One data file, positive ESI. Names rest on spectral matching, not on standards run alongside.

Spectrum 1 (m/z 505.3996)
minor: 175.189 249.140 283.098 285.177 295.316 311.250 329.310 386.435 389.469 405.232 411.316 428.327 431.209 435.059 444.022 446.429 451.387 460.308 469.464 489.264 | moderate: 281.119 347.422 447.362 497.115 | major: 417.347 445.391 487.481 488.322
No annotation. Elutes at 85.3 min.

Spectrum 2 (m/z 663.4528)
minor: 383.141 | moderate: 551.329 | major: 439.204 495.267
Assigned ions: 551.329 C34H48O4P+, 495.267 C30H40O4P+, 439.204 C26H32O4P+, 383.141 C22H24O4P+. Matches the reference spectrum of Tris(2,4-di-tert-butylphenyl)phosphate. Formula C42H63O4P, ion [M+H]+, structure CC(C)(C)c1ccc(OP(=O)(Oc2ccc(C(C)(C)C)cc2C(C)(C)C)Oc2ccc(C(C)(C)C)cc2C(C)(C)C)c(C(C)(C)C)c1. Stereochemistry is not determined. Elutes at 85.3 min.

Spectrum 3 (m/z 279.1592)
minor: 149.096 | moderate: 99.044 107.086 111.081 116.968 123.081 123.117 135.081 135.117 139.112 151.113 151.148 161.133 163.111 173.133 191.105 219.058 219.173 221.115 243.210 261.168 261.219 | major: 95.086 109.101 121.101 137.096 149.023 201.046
Assigned ions: 149.023 C8H5O3+, 137.096 C9H13O+, 123.081 C8H11O+, 121.101 C9H13+, 109.101 C8H13+, 95.086 C7H11+. The ion is C16H23O4+. Estimated probability 0.99. Elutes at 86.3 min.

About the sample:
Organism or sample type: Mus musculus
Instrument: LTQ Orbitrap Velos
This injection: material: lung; time: 4 days; method: lipidomics LC-MS/MS positive mode, LTQ Orbitrap Velos
Study: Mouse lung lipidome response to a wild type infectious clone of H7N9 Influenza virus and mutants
Keywords: omics, lipidomics, H7N9
